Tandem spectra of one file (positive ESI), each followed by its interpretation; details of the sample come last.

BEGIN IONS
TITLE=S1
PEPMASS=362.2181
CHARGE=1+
362.216 100 C17H32NO7+ (precursor)
85.028 73 C4H5O2+
95.085 53 C7H11+
165.091 23 C10H13O2+ loss of C7H19NO5
137.096 22 C9H13O+
60.081 15 C3H10N+
215.139 14
86.096 13 C5H12N+
109.101 12 C8H13+
239.128 12
139.075 11 C8H11O2+
67.054 8 C5H7+
201.112 7 C10H17O4+ loss of C7H15NO3
155.107 6 C9H15O2+
84.081 6 C5H10N+
102.055 5 C4H8NO2+
81.070 4 C6H9+
183.101 4 C10H15O3+ loss of C7H17NO4
144.102 3 C7H14NO2+
170.117 3 C9H16NO2+ loss of C8H16O5
69.033 3 C4H5O+
243.134 3
93.070 3 C7H9+
285.133 3
119.086 2
95.049 2
126.022 2
88.039 2
57.034 2
127.075 2
70.065 2
147.080 2
85.065 2
344.184 2
70.029 2
55.055 2
END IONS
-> Lipid CAR 10:1;O3 (C17H31NO7, [M+H]+); chains and positions are not fixed. Estimated probability 0.96. Retention time: 207 s.

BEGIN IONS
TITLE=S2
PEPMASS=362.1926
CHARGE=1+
86.096 100 C5H12N+
215.139 96 C10H19N2O3+ loss of C5H9NO4
85.028 89 C4H5O2+
95.085 68 C7H11+
84.081 51 C5H10N+
137.096 34 C9H13O+
102.055 34 C4H8NO2+
88.039 30 C3H6NO2+
165.091 28 C10H13O2+ loss of C5H15N3O5
170.117 23 C9H16NO2+ loss of C6H12N2O5
243.133 23 C11H19N2O4+ loss of C4H9NO3
70.029 20 C3H4NO+
60.081 20 C3H10N+
110.071 18 C5H8N3+
239.128 17 C13H19O4+ loss of C2H9N3O3
70.065 17 C4H8N+
67.054 15 C5H7+
109.101 13 C8H13+
139.075 13 C8H11O2+
132.102 13 C6H14NO2+
87.044 12 C4H7O2+
156.077 12 C6H10N3O2+
185.056 10 C7H9N2O4+ loss of C8H19NO3
74.060 10 C3H8NO+
155.107 9 C9H15O2+
74.024 9 C2H4NO2+
231.061 9 C8H11N2O6+ loss of C7H17NO
69.070 8 C5H9+
116.071 8 C5H10NO2+
344.183 7 C15H26N3O6+ loss of H2O
56.050 7 C3H6N+
126.022 7
119.086 7 C9H11+
155.118 7 C8H15N2O+
114.055 6 C5H8NO2+
60.045 6 C2H6NO+
END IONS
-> Ion C15H28N3O7+, likely [M+H]+ of C15H27N3O7; structure open. Estimated probability 0.98. Retention time: 203 s.

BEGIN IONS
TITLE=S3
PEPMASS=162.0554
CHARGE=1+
162.055 100 C9H8NO2+ (precursor)
116.049 18 C8H6N+ loss of CH2O2
144.044 16 C9H6NO+ loss of H2O
134.060 12 C8H8NO+ loss of CO
89.038 2 C7H5+ loss of C2H3NO2
106.065 1 C7H8N+ loss of C2O2
91.054 1 C7H7+ loss of C2HNO2
107.049 1 C7H7O+ loss of C2HNO
85.887 1
END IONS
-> Ion formula C9H8NO2+; adduct and structure open. Estimated probability 1.00. Retention time: 201 s.

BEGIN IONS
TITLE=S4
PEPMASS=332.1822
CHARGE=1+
173.092 100 C7H13N2O3+ loss of C7H13NO3
128.071 64 C6H10NO2+
86.096 59 C5H12N+
201.087 59 C8H13N2O4+ loss of C6H13NO2
102.055 41 C4H8NO2+
215.139 36 C10H19N2O3+ loss of C4H7NO3
88.039 24 C3H6NO2+
132.102 20 C6H14NO2+
86.060 17 C4H8NO+
156.065 13 C7H10NO3+ loss of C7H16N2O3
70.029 12 C3H4NO+
170.117 11 C9H16NO2+ loss of C5H10N2O4
114.055 10 C5H8NO2+
84.081 10 C5H10N+
113.071 10 C5H9N2O+
243.134 9 C11H19N2O4+ loss of C3H7NO2
60.045 7 C2H6NO+
203.141 7
141.066 7 C6H9N2O2+ loss of C8H17NO4
70.065 6 C4H8N+
113.023 5 C5H5O3+
189.123 4 C8H17N2O3+ loss of C6H9NO3
84.044 4
143.118 4
156.102 4
87.044 4
155.118 3
157.134 3
314.169 3
69.070 3
96.044 3
96.081 2
198.112 2
87.055 2
END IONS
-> Ion C14H26N3O6+, likely [M+H]+ of C14H25N3O6; structure open. Estimated probability 0.97. Retention time: 203 s.

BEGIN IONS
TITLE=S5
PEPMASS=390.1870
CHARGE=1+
102.055 100 C4H8NO2+
215.139 78 C10H19N2O3+ loss of C6H9NO5
86.096 72 C5H12N+
259.092 62 C10H15N2O6+ loss of C6H13NO2
84.044 58 C4H6NO+
231.097 48 C9H15N2O5+ loss of C7H13NO3
243.134 29 C11H19N2O4+ loss of C5H9NO4
88.039 26 C3H6NO2+
84.081 24 C5H10N+
170.117 23 C9H16NO2+
168.066 20 C8H10NO3+
70.029 17 C3H4NO+
172.061 16 C7H10NO4+
130.050 15 C5H8NO3+
60.045 14 C2H6NO+
136.039 14 C7H6NO2+
147.076 13 C5H11N2O3+
196.060 13 C9H10NO4+ loss of C7H18N2O4
70.065 12 C4H8N+
132.102 10 C6H14NO2+
113.023 9 C5H5O3+
144.065 8 C6H10NO3+
258.108 7 C10H16N3O5+ loss of C6H12O3
114.055 7 C5H8NO2+
87.044 7 C4H7O2+
197.129 6 C10H17N2O2+ loss of C6H11NO6
155.118 6 C8H15N2O+
186.076 6 C8H12NO4+
116.070 6 C5H10NO2+
148.060 6 C5H10NO4+
87.055 6 C3H7N2O+
126.055 5 C6H8NO2+
72.081 5 C4H10N+
156.102 5 C8H14NO2+
69.070 5 C5H9+
110.072 5 C5H8N3+
END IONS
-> Ion C16H28N3O8+, likely [M+H]+ of C16H27N3O8; structure open. Estimated probability 0.98. Retention time: 197 s.

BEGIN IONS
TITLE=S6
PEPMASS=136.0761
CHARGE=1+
91.054 100 C7H7+ loss of CH3NO
136.076 27 C8H10NO+ (precursor)
118.065 2
END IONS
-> Ion formula C8H10NO+; adduct and structure open. Possibly formed in the source. Estimated probability 1.00. Retention time: 205 s.

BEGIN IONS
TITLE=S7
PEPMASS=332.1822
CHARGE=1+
173.092 100 C7H13N2O3+ loss of C7H13NO3
86.096 78 C5H12N+
215.139 74 C10H19N2O3+ loss of C4H7NO3
201.087 65 C8H13N2O4+ loss of C6H13NO2
128.071 60 C6H10NO2+
102.055 56 C4H8NO2+
84.081 37 C5H10N+
88.039 27 C3H6NO2+
132.102 22 C6H14NO2+
86.060 19 C4H8NO+
170.118 17 C9H16NO2+ loss of C5H10N2O4
70.029 15 C3H4NO+
114.055 12 C5H8NO2+
243.134 12 C11H19N2O4+ loss of C3H7NO2
84.045 11 C4H6NO+
70.065 11 C4H8N+
113.071 10 C5H9N2O+
60.044 10 C2H6NO+
156.066 9 C7H10NO3+ loss of C7H16N2O3
141.066 8 C6H9N2O2+ loss of C8H17NO4
203.142 8
286.154 6
189.124 6 C8H17N2O3+ loss of C6H9NO3
116.071 6 C5H10NO2+
96.044 6 C5H6NO+
69.070 5 C5H9+
72.081 5 C4H10N+
113.023 5 C5H5O3+
155.118 5 C8H15N2O+ loss of C6H11NO5
87.044 5 C4H7O2+
156.102 4 C8H14NO2+ loss of C6H12N2O4
259.190 4
96.081 4
56.050 4
215.118 4
85.028 4
END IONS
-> Ion C14H26N3O6+, likely [M+H]+ of C14H25N3O6; structure open. Estimated probability 0.97. Retention time: 207 s.

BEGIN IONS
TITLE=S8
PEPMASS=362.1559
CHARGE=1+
215.139 100 C10H19N2O3+ loss of C4H5NO5
86.096 97 C5H12N+
88.039 34 C3H6NO2+
102.055 34 C4H8NO2+
170.117 28 C9H16NO2+ loss of C5H8N2O6
70.029 27 C3H4NO+
110.071 25 C5H8N3+
243.134 24 C11H19N2O4+ loss of C3H5NO4
84.081 23 C5H10N+
156.077 17 C6H10N3O2+
231.061 16 C8H11N2O6+ loss of C6H13NO2
185.056 15 C7H9N2O4+ loss of C7H15NO4
132.102 14 C6H14NO2+
155.118 13 C8H15N2O+
70.065 11 C4H8N+
114.055 10 C5H8NO2+
344.182 10
87.044 10 C4H7O2+
156.102 10 C8H14NO2+
74.024 10 C2H4NO2+
247.128 9 C10H19N2O5+ loss of C4H5NO3
201.123 8 C9H17N2O3+ loss of C5H7NO5
119.086 8 C9H11+
85.028 7 C4H5O2+
298.138 7
130.050 7 C5H8NO3+
74.060 6 C3H8NO+
96.081 6 C6H10N+
60.045 5 C2H6NO+
95.085 5 C7H11+
69.070 5 C5H9+
203.066 5 C7H11N2O5+ loss of C7H13NO3
105.070 5 C8H9+
147.117 5 C11H15+
198.113 5 C10H16NO3+ loss of C4H8N2O5
120.065 4 C4H10NO3+
END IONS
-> Ion C14H24N3O8+, likely [M+H]+ of C14H23N3O8; structure open. Estimated probability 0.99. Retention time: 198 s.
Chance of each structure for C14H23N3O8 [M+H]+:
- 10% Asp-Asp-Ile, CCC(C)C(NC(=O)C(CC(=O)O)NC(=O)C(N)CC(=O)O)C(=O)O
- 4% Asp-Asp-Leu, CC(C)CC(NC(=O)C(CC(=O)O)NC(=O)C(N)CC(=O)O)C(=O)O
- 86% not listed

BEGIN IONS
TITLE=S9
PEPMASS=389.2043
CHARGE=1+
102.055 100 C4H8NO2+
86.096 80 C5H12N+
84.081 77 C5H10N+
258.109 67 C10H16N3O5+ loss of C6H13NO2
84.044 65 C4H6NO+
147.076 63 C5H11N2O3+
389.204 53 C16H29N4O7+ (precursor)
70.065 45 C4H8N+
132.102 24 C6H14NO2+
60.045 21 C2H6NO+
83.060 19 C4H7N2+
116.070 17 C5H10NO2+
215.139 16 C10H19N2O3+ loss of C6H10N2O4
88.039 16 C3H6NO2+
72.081 15 C4H10N+
130.050 15 C5H8NO3+
183.088 14 C7H11N4O2+
70.029 13 C3H4NO+
129.066 13 C5H9N2O2+
56.050 13 C3H6N+
241.082 13 C10H13N2O5+ loss of C6H16N2O2
110.071 12 C5H8N3+
114.066 10 C4H8N3O+
101.071 10 C4H9N2O+
130.086 10 C6H12NO2+
371.191 9 C16H27N4O6+ loss of H2O
120.081 9 C8H10N+
212.102 9 C9H14N3O3+ loss of C7H15NO4
240.098 9 C10H14N3O4+ loss of C6H15NO3
82.065 9 C5H8N+
197.128 8 C10H17N2O2+ loss of C6H12N2O5
98.024 8 C4H4NO2+
170.060 8 C11H8NO+
167.082 8 C8H11N2O2+
69.070 7 C5H9+
98.060 7 C5H8NO+
END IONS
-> Ion C16H29N4O7+, likely [M+H]+ of C16H28N4O7; structure open. Estimated probability 0.94. Retention time: 203 s.
Chance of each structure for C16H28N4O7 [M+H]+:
- 7% Ile-Glu-Gln, CCC(C)C(N)C(=O)NC(CCC(=O)O)C(=O)NC(CCC(N)=O)C(=O)O
- 5% Leu-Glu-Gln, CC(C)CC(N)C(=O)NC(CCC(=O)O)C(=O)NC(CCC(N)=O)C(=O)O
- 88% not listed

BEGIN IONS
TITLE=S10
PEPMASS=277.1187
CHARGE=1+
277.118 100 C14H17N2O4+ (precursor)
231.113 55 C13H15N2O2+ loss of CH2O2
185.107 49 C12H13N2+ loss of C2H4O4
168.081 31 C12H10N+ loss of C2H7NO4
84.081 26 C5H10N+ loss of C9H7NO4
147.055 22 C8H7N2O+ loss of C6H10O3
120.081 12 C8H10N+ loss of C6H7NO4
103.054 12 C8H7+ loss of C6H10N2O4
188.070 12 C11H10NO2+ loss of C3H7NO2
146.060 11 C9H8NO+ loss of C5H9NO3
70.065 9 C4H8N+
259.108 9 C14H15N2O3+ loss of H2O
118.065 9 C8H8N+ loss of C6H9NO4
107.049 8 C7H7O+ loss of C7H10N2O3
84.044 8 C4H6NO+ loss of C10H11NO3
160.043 7
131.049 6 C9H7O+ loss of C5H10N2O3
148.112 6 C10H14N+ loss of C4H3NO4
144.081 6 C10H10N+ loss of C4H7NO4
91.054 6 C7H7+ loss of C7H10N2O4
186.091 6 C12H12NO+ loss of C2H5NO3
72.081 6 C4H10N+
231.078 4
114.037 4
146.070 4
211.976 4
68.049 4 C4H6N+
132.081 4 C9H10N+ loss of C5H7NO4
81.045 3 C4H5N2+ loss of C10H12O4
166.086 3 C9H12NO2+ loss of C5H5NO2
123.080 3 C8H11O+ loss of C6H6N2O3
86.096 3 C5H12N+ loss of C9H5NO4
194.974 3
158.095 3
56.050 3 C3H6N+
81.034 3 C5H5O+ loss of C9H12N2O3
END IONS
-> Ion C14H17N2O4+, likely [M+H]+ of C14H16N2O4; structure open. Class: Carboxylic acids and derivatives. Estimated probability 0.92. Retention time: 197 s.
Chance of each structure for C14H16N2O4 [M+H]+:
- 9% N#CCCC(NC(Cc1ccccc1)C(=O)O)C(=O)O (in silico)
- 4% 2-(1-carboxyethylamino)-3-(1H-indol-3-yl)propanoic acid, CC(NC(Cc1c[nH]c2ccccc12)C(=O)O)C(=O)O
- 87% not listed

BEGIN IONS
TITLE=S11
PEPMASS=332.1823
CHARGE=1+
86.096 100 C5H12N+
215.139 95 C10H19N2O3+ loss of C4H7NO3
173.092 94 C7H13N2O3+ loss of C7H13NO3
102.055 61 C4H8NO2+
128.071 59 C6H10NO2+
201.087 55 C8H13N2O4+ loss of C6H13NO2
88.039 31 C3H6NO2+
170.117 25 C9H16NO2+ loss of C5H10N2O4
132.102 24 C6H14NO2+
243.134 19 C11H19N2O4+ loss of C3H7NO2
86.060 17 C4H8NO+
70.029 17 C3H4NO+
156.065 14 C7H10NO3+ loss of C7H16N2O3
114.055 13 C5H8NO2+
60.045 13 C2H6NO+
189.123 12 C8H17N2O3+ loss of C6H9NO3
84.044 11 C4H6NO+
113.071 11 C5H9N2O+
84.081 11 C5H10N+
87.044 10 C4H7O2+
143.118 9 C7H15N2O+ loss of C7H11NO5
203.141 9
155.118 7 C8H15N2O+ loss of C6H11NO5
69.070 7 C5H9+
70.065 6 C4H8N+
113.023 6 C5H5O3+
156.102 6 C8H14NO2+ loss of C6H12N2O4
141.066 6 C6H9N2O2+ loss of C8H17NO4
96.081 5 C6H10N+
198.112 5 C10H16NO3+ loss of C4H10N2O3
96.044 4 C5H6NO+
144.065 4
138.091 3
95.060 3
259.190 3
72.081 3
END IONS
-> Ion C14H26N3O6+, likely [M+H]+ of C14H25N3O6; structure open. Estimated probability 0.97. Retention time: 200 s.

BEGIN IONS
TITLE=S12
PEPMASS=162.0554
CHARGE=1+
162.055 100 C9H8NO2+ (precursor)
144.044 15 C9H6NO+ loss of H2O
116.049 14 C8H6N+ loss of CH2O2
134.060 11 C8H8NO+ loss of CO
106.065 2 C7H8N+ loss of C2O2
89.038 1 C7H5+ loss of C2H3NO2
91.054 1 C7H7+ loss of C2HNO2
116.972 1
107.049 1 C7H7O+ loss of C2HNO
79.054 1 C6H7+ loss of C3HNO2
END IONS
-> Ion C9H8NO2+, likely [M+H]+ of C9H7NO2; structure open. Estimated probability 0.96. Retention time: 205 s.
Chance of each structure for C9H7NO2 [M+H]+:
- 6% Quinoline-4,8-diol, Oc1ccnc2c(O)cccc12
- 5% quinoline-2,6-diol, Oc1ccc2nc(O)ccc2c1
- 4% 1,5-isoquinolinediol, O=c1[nH]ccc2c(O)cccc12
- 4% 4,6-Dihydroxyquinoline, O=c1cc[nH]c2ccc(O)cc12
- 81% not listed

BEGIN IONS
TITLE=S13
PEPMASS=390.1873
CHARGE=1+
102.055 100 C4H8NO2+
86.096 100 C5H12N+
215.139 83 C10H19N2O3+ loss of C6H9NO5
84.044 62 C4H6NO+
259.092 46 C10H15N2O6+ loss of C6H13NO2
84.081 38 C5H10N+
231.097 36 C9H15N2O5+ loss of C7H13NO3
243.134 30 C11H19N2O4+ loss of C5H9NO4
70.065 26 C4H8N+
170.117 22 C9H16NO2+
132.102 20 C6H14NO2+
88.039 18 C3H6NO2+
172.061 16 C7H10NO4+
168.066 16 C8H10NO3+
147.076 15 C5H11N2O3+
60.045 15 C2H6NO+
136.039 12 C7H6NO2+
85.028 12 C4H5O2+
170.060 12 C11H8NO+
197.129 11 C10H17N2O2+ loss of C6H11NO6
130.050 10 C5H8NO3+
87.044 10 C4H7O2+
70.029 9 C3H4NO+
116.070 8 C5H10NO2+
144.066 7 C6H10NO3+
196.060 7 C9H10NO4+ loss of C7H18N2O4
69.070 7 C5H9+
148.060 7 C5H10NO4+
213.086 7 C9H13N2O4+ loss of C7H15NO4
258.108 6 C10H16N3O5+ loss of C6H12O3
129.066 6 C5H9N2O2+
56.050 6 C3H6N+
72.081 6 C4H10N+
241.081 6 C10H13N2O5+ loss of C6H15NO3
120.080 5 C8H10N+
214.071 4 C9H12NO5+ loss of C7H16N2O3
END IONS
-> Ion C16H28N3O8+, likely [M+H]+ of C16H27N3O8; structure open. Estimated probability 0.98. Retention time: 205 s.

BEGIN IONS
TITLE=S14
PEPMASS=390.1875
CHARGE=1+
102.055 100 C4H8NO2+
259.092 67 C10H15N2O6+ loss of C6H13NO2
86.096 67 C5H12N+
84.044 61 C4H6NO+
215.139 53 C10H19N2O3+ loss of C6H9NO5
231.097 53 C9H15N2O5+ loss of C7H13NO3
84.081 26 C5H10N+
88.039 26 C3H6NO2+
172.060 25 C7H10NO4+
243.134 21 C11H19N2O4+ loss of C5H9NO4
168.066 20 C8H10NO3+
70.065 17 C4H8N+
170.117 16 C9H16NO2+
130.050 15 C5H8NO3+
136.039 15 C7H6NO2+
60.045 13 C2H6NO+
196.061 13 C9H10NO4+ loss of C7H18N2O4
70.029 11 C3H4NO+
132.102 11 C6H14NO2+
144.066 11 C6H10NO3+
113.023 10 C5H5O3+
147.077 10 C5H11N2O3+
186.076 8 C8H12NO4+
148.060 7 C5H10NO4+
72.081 7 C4H10N+
56.050 7 C3H6N+
197.129 6 C10H17N2O2+ loss of C6H11NO6
85.028 5 C4H5O2+
69.070 5 C5H9+
213.087 4 C9H13N2O4+ loss of C7H15NO4
199.071 4 C8H11N2O4+ loss of C8H17NO4
87.055 4 C3H7N2O+
130.086 4 C6H12NO2+
114.055 4 C5H8NO2+
129.066 4 C5H9N2O2+
120.081 4
END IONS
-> Ion C16H28N3O8+, likely [M+H]+ of C16H27N3O8; structure open. Estimated probability 0.98. Retention time: 201 s.

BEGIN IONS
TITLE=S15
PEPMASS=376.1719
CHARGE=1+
86.096 100 C5H12N+
215.139 93 C10H19N2O3+ loss of C5H7NO5
88.039 65 C3H6NO2+
102.055 49 C4H8NO2+
245.077 35 C9H13N2O6+ loss of C6H13NO2
158.045 30 C6H8NO4+
70.029 27 C3H4NO+
84.081 27 C5H10N+
170.117 26 C9H16NO2+
199.072 20 C8H11N2O4+ loss of C7H15NO4
70.065 20 C4H8N+
130.050 16 C5H8NO3+
243.133 16 C11H19N2O4+ loss of C4H7NO4
132.102 16 C6H14NO2+
201.124 13 C9H17N2O3+ loss of C6H9NO5
60.045 12 C2H6NO+
247.128 12
87.044 10 C4H7O2+
125.071 9 C6H9N2O+
114.055 9 C5H8NO2+
141.102 9 C7H13N2O+
84.045 8 C4H6NO+
217.081 7 C8H13N2O5+ loss of C7H13NO3
107.049 7 C7H7O+
183.113 7 C9H15N2O2+ loss of C6H11NO6
116.071 7 C5H10NO2+
96.081 7 C6H10N+
195.076 6 C9H11N2O3+ loss of C6H15NO5
72.081 6 C4H10N+
128.070 6 C6H10NO2+
155.118 6 C8H15N2O+
156.102 5 C8H14NO2+
69.070 5 C5H9+
56.050 5 C3H6N+
154.050 5 C7H8NO3+
138.091 5 C8H12NO+
END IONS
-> Ion C15H26N3O8+, likely [M+H]+ of C15H25N3O8; structure open. Estimated probability 0.97. Retention time: 200 s.

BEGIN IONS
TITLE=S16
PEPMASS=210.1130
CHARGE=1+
210.113 100 C11H16NO3+ (precursor)
96.044 83 C5H6NO+ loss of C6H10O2
164.060 14
69.070 10 C5H9+ loss of C6H7NO3
162.055 7 C9H8NO2+ loss of C2H8O
73.028 6 C3H5O2+ loss of C8H11NO
73.065 6 C4H9O+ loss of C7H7NO2
164.107 3
55.018 3
163.058 2
END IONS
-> Ion formula probably C11H16NO3+. Estimated probability 0.76. Retention time: 202 s.
Chance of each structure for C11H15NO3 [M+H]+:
- 14% 2-(3-hydroxypyridin-1-ium-1-yl)-4-methylpentanoate, CC(C)CC(C(=O)[O-])[n+]1cccc(O)c1
- 86% not listed

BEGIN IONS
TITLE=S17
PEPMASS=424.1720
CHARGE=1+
102.055 100 C4H8NO2+
120.081 76 C8H10N+
259.092 65 C10H15N2O6+ loss of C9H11NO2
231.096 58
84.044 56 C4H6NO+
130.065 42 C9H8N+
249.123 36 C13H17N2O3+ loss of C6H9NO5
70.065 33 C4H8N+
84.081 32 C5H10N+
168.066 21 C8H10NO3+
88.039 20 C3H6NO2+
166.086 20 C9H12NO2+
172.060 20 C7H10NO4+
136.039 17 C7H6NO2+
277.119 16 C14H17N2O4+ loss of C5H9NO4
70.029 16 C3H4NO+
86.096 16 C5H12N+
130.050 13 C5H8NO3+
196.061 13 C9H10NO4+
144.066 11 C6H10NO3+
186.077 10 C8H12NO4+
60.045 9 C2H6NO+
85.028 8 C4H5O2+
424.174 7 C19H26N3O8+ (precursor)
136.076 7 C8H10NO+
113.024 7 C5H5O3+
110.071 6 C5H8N3+
72.081 6 C4H10N+
116.071 6 C5H10NO2+
190.086 6 C11H12NO2+
148.060 5 C5H10NO4+
87.055 5 C3H7N2O+
213.087 5 C9H13N2O4+
147.076 5 C5H11N2O3+
56.050 5 C3H6N+
130.086 5 C6H12NO2+
END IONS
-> Ion C19H26N3O8+, likely [M+H]+ of C19H25N3O8; structure open. Estimated probability 0.99. Retention time: 207 s.

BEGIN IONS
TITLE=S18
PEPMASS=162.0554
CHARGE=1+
162.055 100 C9H8NO2+ (precursor)
116.049 17 C8H6N+ loss of CH2O2
144.044 16 C9H6NO+ loss of H2O
134.060 13 C8H8NO+ loss of CO
89.039 2 C7H5+ loss of C2H3NO2
106.065 1 C7H8N+ loss of C2O2
107.049 1
119.048 1
END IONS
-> Ion formula C9H8NO2+; adduct and structure open. Estimated probability 1.00. Retention time: 197 s.

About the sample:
Species: Mus musculus
Instrument: Q Exactive
Study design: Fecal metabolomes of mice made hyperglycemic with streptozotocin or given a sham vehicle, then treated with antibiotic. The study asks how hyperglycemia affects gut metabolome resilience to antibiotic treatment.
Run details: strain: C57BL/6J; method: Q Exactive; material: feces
Project: Hyperglycemic Gut Antibiotic Resilience
Accession: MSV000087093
